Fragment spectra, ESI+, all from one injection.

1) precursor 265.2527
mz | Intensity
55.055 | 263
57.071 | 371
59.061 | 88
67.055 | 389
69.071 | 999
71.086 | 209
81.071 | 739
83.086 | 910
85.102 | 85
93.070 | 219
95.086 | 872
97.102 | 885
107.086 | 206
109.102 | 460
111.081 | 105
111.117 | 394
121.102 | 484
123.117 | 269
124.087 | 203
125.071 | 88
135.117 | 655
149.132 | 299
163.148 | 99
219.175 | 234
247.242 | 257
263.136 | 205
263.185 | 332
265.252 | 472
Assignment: Ion formula C18H33O+; adduct and structure open. Class: Fatty Acyls. (p = 1.00). It comes off at 20.0 min.

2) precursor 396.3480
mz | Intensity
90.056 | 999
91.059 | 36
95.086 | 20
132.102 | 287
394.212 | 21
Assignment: Likely formula C24H45NO3 ([M+H]+, ion C24H46NO3+). Class: Carboxylic acids and derivatives. (p = 0.97). It comes off at 19.5 min.

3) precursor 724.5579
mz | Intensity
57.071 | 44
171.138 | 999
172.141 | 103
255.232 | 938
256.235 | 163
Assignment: Likely formula C38H74O11 ([M+NH4]+, ion C38H78NO11+). Class: Glycerolipids. (p = 0.95). It comes off at 19.1 min.
Possible structures for C38H74O11 [M+NH4]+ (probability): CCCCCCCCCCCCCC(=O)OCCOCCOCCOCCOCCOCCOCCOCCOC(=O)CCCCCCC (in silico): 0.18 | CCCCCCCCCCCC(=O)OCCOCCOCCOCCOCCOCCOCCOCCOC(=O)CCCCCCCCC: 0.04 | none of these: 0.78

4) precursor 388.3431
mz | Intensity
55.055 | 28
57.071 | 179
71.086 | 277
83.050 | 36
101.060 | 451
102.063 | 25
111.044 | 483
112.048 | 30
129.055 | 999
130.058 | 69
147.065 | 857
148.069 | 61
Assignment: Ion formula C22H46NO4+; adduct and structure open. Class: Fatty Acyls. (p = 1.00). It comes off at 20.4 min.

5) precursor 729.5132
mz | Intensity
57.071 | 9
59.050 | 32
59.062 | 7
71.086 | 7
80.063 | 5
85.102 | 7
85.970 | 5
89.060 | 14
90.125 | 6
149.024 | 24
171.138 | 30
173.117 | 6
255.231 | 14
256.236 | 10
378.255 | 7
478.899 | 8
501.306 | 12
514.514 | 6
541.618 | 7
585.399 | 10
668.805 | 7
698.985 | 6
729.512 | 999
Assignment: Likely formula C38H74O11 ([M+Na]+, ion C38H74NaO11+). Class: Glycerolipids. This ion alone may not settle the call. (p = 0.90). It comes off at 19.2 min.

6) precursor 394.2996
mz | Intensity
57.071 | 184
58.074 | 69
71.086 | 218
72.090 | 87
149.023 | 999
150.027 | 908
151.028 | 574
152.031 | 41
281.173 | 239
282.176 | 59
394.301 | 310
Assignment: Not annotated. It comes off at 20.3 min.

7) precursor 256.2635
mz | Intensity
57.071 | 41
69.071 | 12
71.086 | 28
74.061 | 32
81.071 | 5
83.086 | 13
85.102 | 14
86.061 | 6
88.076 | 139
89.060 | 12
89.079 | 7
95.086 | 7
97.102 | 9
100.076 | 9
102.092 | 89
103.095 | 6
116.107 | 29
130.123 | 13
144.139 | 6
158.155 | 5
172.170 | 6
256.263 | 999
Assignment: Palmitamide, C16H33NO, [M+H]+, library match (level 2). SMILES CCCCCCCCCCCCCCCC(N)=O Chain isomers are possible. It comes off at 19.8 min.

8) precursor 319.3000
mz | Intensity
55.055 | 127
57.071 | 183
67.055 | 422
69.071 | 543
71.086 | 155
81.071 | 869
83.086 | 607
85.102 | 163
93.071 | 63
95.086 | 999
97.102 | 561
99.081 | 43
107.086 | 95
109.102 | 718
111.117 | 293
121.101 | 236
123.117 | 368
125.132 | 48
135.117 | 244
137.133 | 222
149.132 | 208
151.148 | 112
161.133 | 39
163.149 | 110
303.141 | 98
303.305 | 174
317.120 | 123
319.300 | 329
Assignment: Ion formula C22H39O+; adduct and structure open. Class: Fatty Acyls. (p = 1.00). It comes off at 19.1 min.

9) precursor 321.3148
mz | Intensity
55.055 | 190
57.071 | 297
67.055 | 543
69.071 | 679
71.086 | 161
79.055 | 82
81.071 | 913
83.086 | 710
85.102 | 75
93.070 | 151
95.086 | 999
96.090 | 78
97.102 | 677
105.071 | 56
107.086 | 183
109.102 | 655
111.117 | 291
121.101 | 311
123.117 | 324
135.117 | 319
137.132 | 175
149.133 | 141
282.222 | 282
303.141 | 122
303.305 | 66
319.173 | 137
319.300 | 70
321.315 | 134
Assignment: Ion formula C22H41O+; adduct and structure open. Class: Fatty Acyls. May be an in-source fragment. (p = 1.00). It comes off at 19.0 min.

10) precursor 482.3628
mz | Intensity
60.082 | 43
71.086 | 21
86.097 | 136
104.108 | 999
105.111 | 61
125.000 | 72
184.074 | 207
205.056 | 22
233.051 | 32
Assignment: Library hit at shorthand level: LPC O-16:0 | C24H52NO6P | [M+H]+. It comes off at 20.6 min.

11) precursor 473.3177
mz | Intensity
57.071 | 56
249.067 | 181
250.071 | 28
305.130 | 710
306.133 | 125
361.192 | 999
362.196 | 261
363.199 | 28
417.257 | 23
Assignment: Likely formula C29H45O3P ([M+H]+, ion C29H46O3P+). Class: Benzene and substituted derivatives. (p = 0.94). It comes off at 20.3 min.
Possible structures for C29H45O3P [M+H]+ (probability): CC(C)(C)c1ccc(OP(C)(=O)Oc2ccc(C(C)(C)C)cc2C(C)(C)C)c(C(C)(C)C)c1: 0.25 | bis(2,4-ditert-butylphenyl) methyl phosphite, COP(Oc1ccc(C(C)(C)C)cc1C(C)(C)C)Oc1ccc(C(C)(C)C)cc1C(C)(C)C: 0.14 | Cc1cc(C(C)(C)C)c(OP(O)Oc2ccc(C(C)(C)C)cc2C(C)(C)C)c(C(C)(C)C)c1: 0.11 | none of these: 0.50

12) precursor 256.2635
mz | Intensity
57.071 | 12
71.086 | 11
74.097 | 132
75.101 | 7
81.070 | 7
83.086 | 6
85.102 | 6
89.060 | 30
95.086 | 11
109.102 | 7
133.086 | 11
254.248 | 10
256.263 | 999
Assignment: Ion formula C16H34NO+; adduct and structure open. (p = 0.99). It comes off at 19.2 min.

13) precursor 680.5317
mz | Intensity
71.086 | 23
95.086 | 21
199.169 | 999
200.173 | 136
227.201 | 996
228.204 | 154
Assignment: Likely formula C36H70O10 ([M+NH4]+, ion C36H74NO10+). Class: Fatty Acyls. (p = 0.95). It comes off at 19.2 min.
Possible structures for C36H70O10 [M+NH4]+ (probability): CCCCCCCCCCCC(=O)OCCOCCOCCOCCOCCOCCOCCOC(=O)CCCCCCCCC: 0.50 | CCCCCCCCCCCCCC(=O)OCCOCCOCCOCCOCCOCCOCCOC(=O)CCCCCCC (in silico): 0.06 | none of these: 0.44

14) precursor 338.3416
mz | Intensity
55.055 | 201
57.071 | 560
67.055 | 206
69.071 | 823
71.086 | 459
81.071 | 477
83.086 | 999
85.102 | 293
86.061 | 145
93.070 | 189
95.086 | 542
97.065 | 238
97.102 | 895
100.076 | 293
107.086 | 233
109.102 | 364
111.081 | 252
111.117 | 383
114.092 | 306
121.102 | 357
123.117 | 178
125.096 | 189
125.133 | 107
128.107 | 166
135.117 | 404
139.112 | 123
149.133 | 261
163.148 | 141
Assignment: C22H43NO, seen as [M+H]+: FA 22:1 amide. It comes off at 19.0 min.

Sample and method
Species: Theonella swinhoei
Instrument: Q Exactive
Run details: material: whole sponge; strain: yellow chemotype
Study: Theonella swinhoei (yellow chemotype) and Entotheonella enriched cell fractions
